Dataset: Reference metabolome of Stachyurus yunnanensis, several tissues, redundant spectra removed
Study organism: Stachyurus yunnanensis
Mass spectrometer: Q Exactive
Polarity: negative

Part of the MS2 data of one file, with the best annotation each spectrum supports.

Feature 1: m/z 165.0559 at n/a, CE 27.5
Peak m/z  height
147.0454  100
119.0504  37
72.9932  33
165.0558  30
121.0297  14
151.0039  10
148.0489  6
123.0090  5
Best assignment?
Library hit: 3-phenyllactic acid; C9H10O3; [M-H]-; O=C(O)C(O)Cc1ccccc1.
Peak formulas, by exact mass: 72.9932 C2HO3- loss of C7H8 | 119.0504 C8H7O- loss of CH2O2 | 147.0454 C9H7O2- loss of H2O | 165.0558 C9H9O3- precursor

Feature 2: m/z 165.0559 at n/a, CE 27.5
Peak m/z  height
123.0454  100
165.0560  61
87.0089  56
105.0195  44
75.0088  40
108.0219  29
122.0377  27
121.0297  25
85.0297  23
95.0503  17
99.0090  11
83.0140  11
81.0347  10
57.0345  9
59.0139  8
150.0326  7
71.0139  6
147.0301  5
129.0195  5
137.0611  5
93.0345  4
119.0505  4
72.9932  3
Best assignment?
Composition C9H9O3-; not identified further. Estimated probability 1.00.
Peak formulas, by exact mass: 57.0345 C3H5O- | 59.0139 C2H3O2- | 71.0139 C3H3O2- loss of C6H6O | 75.0088 C2H3O3- loss of C7H6 | 81.0347 C5H5O- loss of C4H4O2 | 83.0140 C4H3O2- loss of C5H6O | 85.0297 C4H5O2- loss of C5H4O | 87.0089 C3H3O3- loss of C6H6 | 93.0345 C6H5O- loss of C3H4O2 | 95.0503 C6H7O- loss of C3H2O2 | 99.0090 C4H3O3- loss of C5H6 | 108.0219 C6H4O2-• | 119.0505 C8H7O- loss of CH2O2 | 121.0297 C7H5O2- loss of C2H4O | 122.0377 C7H6O2-• | 123.0454 C7H7O2- loss of C2H2O | 137.0611 C8H9O2- loss of CO | 165.0560 C9H9O3- precursor

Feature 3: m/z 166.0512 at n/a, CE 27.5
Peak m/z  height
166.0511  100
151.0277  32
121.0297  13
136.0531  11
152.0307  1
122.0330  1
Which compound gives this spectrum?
C8H8NO3-; most likely C8H9NO3 as [M-H]-. No structure assigned. Class: Phenols. Estimated probability 1.00.
Structure candidates for C8H9NO3 [M-H]-, most likely first: 4-ethyl-2-nitrophenol, CCc1ccc(O)c([N+](=O)[O-])c1 0.16 | none of these 0.84
Peak formulas, by exact mass: 121.0297 C7H5O2- loss of CH3NO | 151.0277 C7H5NO3-• | 166.0511 C8H8NO3- precursor

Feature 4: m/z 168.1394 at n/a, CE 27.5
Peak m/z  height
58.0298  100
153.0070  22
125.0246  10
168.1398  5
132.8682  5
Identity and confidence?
C10H18NO-; most likely C10H19NO as [M-H]-. No structure assigned. Estimated probability 0.96.
Peak formulas, by exact mass: 58.0298 C2H4NO- | 168.1398 C10H18NO- precursor

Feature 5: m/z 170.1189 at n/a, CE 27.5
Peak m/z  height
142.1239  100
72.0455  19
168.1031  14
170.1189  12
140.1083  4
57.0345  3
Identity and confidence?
C9H16NO2-; most likely C9H17NO2 as [M-H]-. No structure assigned. Estimated probability 0.93.
Peak formulas, by exact mass: 72.0455 C3H6NO- loss of C6H10O | 142.1239 C8H16NO- loss of CO | 170.1189 C9H16NO2- precursor

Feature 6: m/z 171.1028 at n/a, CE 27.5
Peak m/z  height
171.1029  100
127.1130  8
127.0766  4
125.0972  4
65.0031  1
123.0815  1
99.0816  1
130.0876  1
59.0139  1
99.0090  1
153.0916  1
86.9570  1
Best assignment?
Composition C9H15O3-; not identified further. Estimated probability 1.00.
Peak formulas, by exact mass: 59.0139 C2H3O2- | 65.0031 C4HO- | 99.0090 C4H3O3- loss of C5H12 | 99.0816 C6H11O- loss of C3H4O2 | 123.0815 C8H11O- loss of CH4O2 | 125.0972 C8H13O- loss of CH2O2 | 127.0766 C7H11O2- loss of C2H4O | 127.1130 C8H15O- loss of CO2 | 153.0916 C9H13O2- loss of H2O | 171.1029 C9H15O3- precursor

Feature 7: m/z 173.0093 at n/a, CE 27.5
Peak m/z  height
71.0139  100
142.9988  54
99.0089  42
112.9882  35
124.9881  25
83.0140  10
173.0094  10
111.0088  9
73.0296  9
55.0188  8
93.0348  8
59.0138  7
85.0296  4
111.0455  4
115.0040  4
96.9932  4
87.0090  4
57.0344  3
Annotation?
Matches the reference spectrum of Dehydroascorbic acid. Formula C6H6O6, ion [M-H]-, structure C(O)(CO)C1OC(=O)C(=O)C1=O. (Organoheterocyclic compounds > Lactones).
Peak formulas, by exact mass: 55.0188 C3H3O- | 57.0344 C3H5O- | 59.0138 C2H3O2- acetate or sugar cross-ring ion | 71.0139 C3H3O2- | 73.0296 C3H5O2- loss of C3O4 | 83.0140 C4H3O2- loss of C2H2O4 | 85.0296 C4H5O2- loss of C2O4 | 87.0090 C3H3O3- loss of C3H2O3 | 96.9932 C4HO3- loss of C2H4O3 | 99.0089 C4H3O3- loss of C2H2O3 | 111.0088 C5H3O3- loss of CH2O3 | 112.9882 C4HO4- loss of C2H4O2 | 115.0040 C4H3O4- loss of C2H2O2 | 142.9988 C5H3O5- loss of CH2O | 173.0094 C6H5O6- precursor

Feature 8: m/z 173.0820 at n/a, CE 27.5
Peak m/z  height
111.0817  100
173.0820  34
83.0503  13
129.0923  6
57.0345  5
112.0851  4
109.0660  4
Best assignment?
Putatively Suberic acid (C8H14O4, [M-H]-): O=C(O)CCCCCCC(=O)O.
Peak formulas, by exact mass: 57.0345 C3H5O- | 83.0503 C5H7O- loss of C3H6O3 | 109.0660 C7H9O- loss of CH2O2 + H2O | 111.0817 C7H11O- loss of CH2O3 | 129.0923 C7H13O2- loss of CO2 | 173.0820 C8H13O4- precursor

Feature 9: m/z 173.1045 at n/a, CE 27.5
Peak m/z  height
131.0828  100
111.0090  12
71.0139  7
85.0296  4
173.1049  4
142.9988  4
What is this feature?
Level 2: Arginine | C6H14N4O2 | [M-H]- | N=C(N)NCCCC(N)C(=O)O A positional isomer or stereoisomer could give the same spectrum. Class: Carboxylic acids and derivatives.
Peak formulas, by exact mass: 85.0296 C4H5O2- loss of C2H8N4 | 131.0828 C5H11N2O2- loss of CH2N2 | 173.1049 C6H13N4O2- precursor

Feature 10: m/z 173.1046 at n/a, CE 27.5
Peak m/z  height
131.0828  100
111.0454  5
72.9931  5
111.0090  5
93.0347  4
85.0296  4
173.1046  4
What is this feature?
Neutral formula C6H14N4O2 ([M-H]-); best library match Arginine, SMILES N=C(N)NCCCC(N)C(=O)O. Class: Organic acids and derivatives / Carboxylic acids and derivatives.
Peak formulas, by exact mass: 85.0296 C4H5O2- loss of C2H8N4 | 131.0828 C5H11N2O2- loss of CH2N2 | 173.1046 C6H13N4O2- precursor

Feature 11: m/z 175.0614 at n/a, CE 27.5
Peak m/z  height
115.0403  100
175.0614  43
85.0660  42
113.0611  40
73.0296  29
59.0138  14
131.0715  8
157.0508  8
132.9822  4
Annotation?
Putatively 2-Isopropylmalic acid (C7H12O5, [M-H]-): CC(C)C(O)(CC(=O)O)C(=O)O.
Peak formulas, by exact mass: 59.0138 C2H3O2- acetate or sugar cross-ring ion | 85.0660 C5H9O- loss of C2H2O4 | 113.0611 C6H9O2- loss of CH2O3 | 115.0403 C5H7O3- loss of C2H4O2 | 131.0715 C6H11O3- loss of CO2 | 157.0508 C7H9O4- loss of H2O | 175.0614 C7H11O5- precursor

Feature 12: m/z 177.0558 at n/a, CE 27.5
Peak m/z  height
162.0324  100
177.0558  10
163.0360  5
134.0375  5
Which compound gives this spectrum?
Composition C10H9O3-; not identified further. Estimated probability 1.00.
Peak formulas, by exact mass: 162.0324 C9H6O3-• | 177.0558 C10H9O3- precursor

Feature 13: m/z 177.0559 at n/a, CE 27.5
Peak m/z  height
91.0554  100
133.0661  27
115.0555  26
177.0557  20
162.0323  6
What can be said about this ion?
Composition C10H9O3-; not identified further. Estimated probability 0.99.
Peak formulas, by exact mass: 91.0554 C7H7- loss of C3H2O3 | 115.0555 C9H7- loss of CH2O3 | 133.0661 C9H9O- loss of CO2 | 177.0557 C10H9O3- precursor

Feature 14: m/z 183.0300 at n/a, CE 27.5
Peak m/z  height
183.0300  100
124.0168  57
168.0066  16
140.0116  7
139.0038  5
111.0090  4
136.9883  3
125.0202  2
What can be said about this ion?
Putatively Methylgallate (C8H8O5, [M-H]-): COC(=O)c1cc(O)c(O)c(O)c1. Compound class: Benzene and substituted derivatives.
Peak formulas, by exact mass: 111.0090 C5H3O3- loss of C3H4O2 | 124.0168 C6H4O3-• | 140.0116 C6H4O4-• | 168.0066 C7H4O5-• | 183.0300 C8H7O5- precursor

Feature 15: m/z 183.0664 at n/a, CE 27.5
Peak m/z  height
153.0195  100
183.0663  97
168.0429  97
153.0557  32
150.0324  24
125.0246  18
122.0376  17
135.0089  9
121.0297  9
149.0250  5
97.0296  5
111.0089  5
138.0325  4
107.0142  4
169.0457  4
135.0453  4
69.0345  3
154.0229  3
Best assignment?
C9H11O4-; most likely C9H12O4 as [M-H]-. No structure assigned. Estimated probability 0.99.
Structure candidates for C9H12O4 [M-H]-, most likely first: COc1cc(CO)cc(OC)c1O 0.13 | none of these 0.87
Peak formulas, by exact mass: 97.0296 C5H5O2- loss of C4H6O2 | 111.0089 C5H3O3- loss of C4H8O | 121.0297 C7H5O2- loss of C2H6O2 | 122.0376 C7H6O2-• | 125.0246 C6H5O3- loss of C3H6O | 149.0250 C8H5O3- loss of CH6O | 150.0324 C8H6O3-• | 153.0195 C7H5O4- loss of C2H6 | 153.0557 C8H9O3- loss of CH2O | 168.0429 C8H8O4-• | 183.0663 C9H11O4- precursor

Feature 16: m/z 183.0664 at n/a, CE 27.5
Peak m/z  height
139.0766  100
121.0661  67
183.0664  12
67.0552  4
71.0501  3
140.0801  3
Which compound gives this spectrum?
C9H11O4-; most likely C9H12O4 as [M-H]-. No structure assigned. Estimated probability 0.98.
Peak formulas, by exact mass: 121.0661 C8H9O- loss of CH2O3 | 139.0766 C8H11O2- loss of CO2 | 183.0664 C9H11O4- precursor

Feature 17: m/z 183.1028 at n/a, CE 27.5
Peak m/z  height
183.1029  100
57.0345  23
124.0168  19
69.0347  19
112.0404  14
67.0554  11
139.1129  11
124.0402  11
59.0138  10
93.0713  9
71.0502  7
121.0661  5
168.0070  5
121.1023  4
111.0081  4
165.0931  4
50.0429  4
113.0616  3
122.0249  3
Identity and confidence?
Composition C10H15O3-; not identified further. Estimated probability 0.99.
Peak formulas, by exact mass: 57.0345 C3H5O- | 59.0138 C2H3O2- | 67.0554 C5H7- | 69.0347 C4H5O- | 71.0502 C4H7O- | 93.0713 C7H9- loss of C3H6O3 | 111.0081 C5H3O3- loss of C5H12 | 113.0616 C6H9O2- loss of C4H6O | 121.0661 C8H9O- loss of C2H6O2 | 121.1023 C9H13- loss of CH2O3 | 139.1129 C9H15O- loss of CO2 | 165.0931 C10H13O2- loss of H2O | 183.1029 C10H15O3- precursor

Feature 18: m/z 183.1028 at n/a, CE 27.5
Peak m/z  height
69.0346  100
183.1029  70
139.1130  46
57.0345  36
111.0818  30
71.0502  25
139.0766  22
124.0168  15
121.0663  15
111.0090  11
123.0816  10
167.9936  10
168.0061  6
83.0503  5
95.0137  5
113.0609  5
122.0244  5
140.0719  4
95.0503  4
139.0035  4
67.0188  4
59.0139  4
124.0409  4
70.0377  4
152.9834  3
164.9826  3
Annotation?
Composition C10H15O3-; not identified further. Estimated probability 1.00.
Peak formulas, by exact mass: 57.0345 C3H5O- | 67.0188 C4H3O- | 69.0346 C4H5O- | 71.0502 C4H7O- | 83.0503 C5H7O- | 95.0137 C5H3O2- loss of C5H12O | 95.0503 C6H7O- loss of C4H8O2 | 111.0090 C5H3O3- loss of C5H12 | 111.0818 C7H11O- loss of C3H4O2 | 113.0609 C6H9O2- loss of C4H6O | 121.0663 C8H9O- loss of C2H6O2 | 123.0816 C8H11O- loss of C2H4O2 | 139.0766 C8H11O2- loss of C2H4O | 139.1130 C9H15O- loss of CO2 | 183.1029 C10H15O3- precursor
